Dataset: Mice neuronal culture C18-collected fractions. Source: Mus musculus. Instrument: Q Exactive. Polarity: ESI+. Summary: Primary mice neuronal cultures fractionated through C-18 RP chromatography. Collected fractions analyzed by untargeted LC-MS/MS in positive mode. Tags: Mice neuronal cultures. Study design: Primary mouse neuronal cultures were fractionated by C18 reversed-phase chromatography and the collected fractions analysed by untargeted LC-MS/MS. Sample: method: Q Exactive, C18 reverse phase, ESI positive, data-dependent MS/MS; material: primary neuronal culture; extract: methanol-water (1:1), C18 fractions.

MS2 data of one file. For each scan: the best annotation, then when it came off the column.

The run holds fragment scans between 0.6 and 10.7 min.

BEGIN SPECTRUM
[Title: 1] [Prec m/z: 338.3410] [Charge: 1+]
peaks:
338.3415[1000] <precursor>, 321.3145[476] <C22H41O+>, 135.1167[267] <C10H15+>,
109.1011[254] <C8H13+>, 121.1012[244] <C9H13+>, 303.3047[223] <C22H39+>,
209.0784[207], 111.1168[202] <C8H15+>, 114.0913[171] <C6H12NO+>,
123.1166[146] <C9H15+>, 107.0855[145] <C8H11+>, 149.1325[144] <C11H17+>,
163.1479[135] <C12H19+>, 100.0756[121] <C5H10NO+>, 128.1068[115] <C7H14NO+>,
111.0804[105] <C7H11O+>, 142.1225[102] <C8H16NO+>, 177.1639[92] <C13H21+>,
125.0959[91] <C8H13O+>, 314.7582[81], 123.0417[80],
137.1321[78] <C10H17+>, 123.0803[74] <C8H11O+>, 322.3188[64],
298.3096[64] <C19H40NO+>, 314.8040[61], 184.1693[59] <C11H22NO+>,
314.7880[59], 297.1318[56], 125.0207[53],
137.0567[51], 265.2538[50], 151.1480[49] <C11H19+>,
265.1054[49], 193.0838[48], 125.1327[46] <C9H17+>
END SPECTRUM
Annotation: The ion is C22H44NO+. It comes off at 8.47 min.

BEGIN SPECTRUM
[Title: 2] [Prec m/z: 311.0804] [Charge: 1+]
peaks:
311.0807[1000] <precursor>, 156.0767[540] <C6H10N3O2+>, 156.0113[463] <C6H6NO2S+>,
108.0443[241] <C6H6NO+>, 245.1032[168] <C12H13N4O2+>, 218.0230[97] <C6H8N3O4S+>,
173.0583[32], 230.0798[31], 155.0689[29],
157.0799[21], 154.0610[20] <C6H8N3O2+>, 127.0501[20] <C5H7N2O2+>,
110.0600[20] <C6H8NO+>, 157.0149[18], 236.0333[13],
246.1070[13], 109.0477[10], 141.0533[6]
END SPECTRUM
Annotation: Level 2: Sulfadimethoxine | C12H14N4O4S | [M+H]+ | c1(S(=O)(=O)Nc2cc(OC)nc(OC)n2)ccc(N)cc1 The isomer Sulfadoxine (COc1ncnc(NS(=O)(=O)c2ccc(N)cc2)c1OC) fits about as well. Class: Benzenoids / Benzene and substituted derivatives. It comes off at 3.79 min.

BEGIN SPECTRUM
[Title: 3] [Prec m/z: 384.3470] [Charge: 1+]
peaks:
338.3416[1000] <C22H44NO+>, 321.3151[279] <C22H41O+>, 303.3045[224] <C22H39+>,
255.1202[186], 339.3451[163], 109.1012[131] <C8H13+>,
123.0415[128], 135.1168[114] <C10H15+>, 121.1012[107] <C9H13+>,
149.1326[105] <C11H17+>, 111.1168[82] <C8H15+>, 137.0572[79],
114.0915[66] <C6H12NO+>, 123.1168[63] <C9H15+>, 163.1480[54] <C12H19+>,
322.3178[53], 107.0854[52] <C8H11+>, 183.0627[50],
100.0756[49] <C5H10NO+>, 125.1323[49] <C9H17+>, 197.0782[49],
125.0959[46] <C8H13O+>, 111.0803[43] <C7H11O+>, 128.1069[40],
137.1323[37], 191.1792[35], 121.0623[35],
237.1095[35], 181.0832[33], 304.3076[32],
177.1639[31], 268.2630[31], 226.2161[28],
179.0676[27], 138.0650[27], 247.2422[26]
END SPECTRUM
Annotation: Likely formula C23H45NO3 ([M+H]+, ion C23H46NO3+). It comes off at 8.48 min.

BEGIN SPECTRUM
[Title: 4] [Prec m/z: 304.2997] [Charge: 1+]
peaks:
304.2999[1000] <precursor>, 212.2373[232] <C14H30N+>, 213.2404[15],
263.1251[11], 123.0804[11], 121.1015[9],
169.0859[8], 123.1167[6], 109.0649[6],
113.0595[5]
END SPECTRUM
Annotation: The ion is C21H38N+. Class: Benzene and substituted derivatives. It comes off at 6.95 min.

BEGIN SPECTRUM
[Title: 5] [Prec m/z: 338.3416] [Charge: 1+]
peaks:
338.3417[1000] <precursor>, 135.1168[665] <C10H15+>, 121.1011[513] <C9H13+>,
321.3152[502] <C22H41O+>, 303.3044[498] <C22H39+>, 111.1168[480] <C8H15+>,
109.1012[441] <C8H13+>, 107.0855[401] <C8H11+>, 149.1325[370] <C11H17+>,
123.1169[329] <C9H15+>, 128.1069[322] <C7H14NO+>, 114.0912[320] <C6H12NO+>,
111.0804[312], 100.0756[273] <C5H10NO+>, 163.1480[231] <C12H19+>,
139.1117[210] <C9H15O+>, 125.0960[193] <C8H13O+>, 177.1638[165] <C13H21+>,
191.1792[123], 125.1322[118], 167.1427[117] <C11H19O+>,
142.1226[111] <C8H16NO+>, 304.3076[106], 184.1693[104] <C11H22NO+>,
156.1384[92] <C9H18NO+>, 153.1274[89] <C10H17O+>, 322.3176[86],
233.2267[76], 226.2165[73], 223.2054[71],
170.1540[68] <C10H20NO+>, 212.2005[65] <C13H26NO+>, 137.1324[64] <C10H17+>,
120.9214[62], 282.2782[60], 153.0149[59]
END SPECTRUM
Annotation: Level 3: C22H43NO | [M+H]+ | FA 22:1 amide or isomer. The chain is known only by its carbons and double bonds. (fatty acid amide). It comes off at 8.85 min.

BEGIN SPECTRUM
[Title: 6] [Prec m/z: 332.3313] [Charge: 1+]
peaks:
332.3311[1000] <precursor>, 240.2686[256] <C16H34N+>, 241.2721[23],
123.0804[12], 109.0649[8], 291.1197[7],
314.7272[6], 314.7070[6], 169.0860[5],
314.6885[5], 101.0597[5], 314.7514[5],
314.6723[5]
END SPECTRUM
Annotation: Benzyl-dimethyl-tetradecylammonium, CCCCCCCCCCCCCC[N+](C)(C)Cc1ccccc1 or a close isomer (C23H42N, [M]+). Class: Benzene and substituted derivatives. It comes off at 7.37 min.
Candidates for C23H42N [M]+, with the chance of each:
0.42 Benzyl-dimethyl-tetradecylammonium, CCCCCCCCCCCCCC[N+](C)(C)Cc1ccccc1
0.58 not listed

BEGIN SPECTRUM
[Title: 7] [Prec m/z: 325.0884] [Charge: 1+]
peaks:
148.0426[1000] <C5H10NO2S+>, 208.0096[723] <C6H10NO3S2+>, 106.9984[699],
102.0372[325] <C4H8NS+>, 131.0161[284] <C5H7O2S+>, 325.0886[275] <precursor>,
262.0565[226] <C10H16NO3S2+>, 178.0862[187] <C10H12NO2+>, 132.0807[160] <C9H10N+>,
180.0147[149] <C5H10NO2S2+>, 280.1179[117], 116.0706[102] <C5H10NO2+>,
244.0459[78] <C10H14NO2S2+>, 113.0055[72] <C5H5OS+>, 262.1077[71],
126.0549[68] <C6H8NO2+>, 280.0758[65], 290.0513[58] <C11H16NO4S2+>,
144.0655[50] <C6H10NO3+>, 131.0338[50] <C5H7O4+>, 176.0375[46] <C6H10NO3S+>,
149.0460[36], 224.0918[33], 209.0129[31],
123.0804[29], 162.0043[28], 120.0808[28],
279.0831[27], 189.9989[26], 272.0406[24],
308.1125[21], 182.0302[21], 118.9983[18],
263.0599[17], 220.0969[16], 107.9978[16]
END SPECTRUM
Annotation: Likely formula C11H20N2O5S2 ([M+H]+, ion C11H21N2O5S2+). Class: Carboxylic acids and derivatives. It comes off at 0.63 min.
Candidates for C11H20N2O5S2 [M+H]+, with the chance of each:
0.20 CC(C)(SSC(C)(C)C(NC=O)C(=O)O)C(N)C(=O)O (in silico)
0.80 not listed
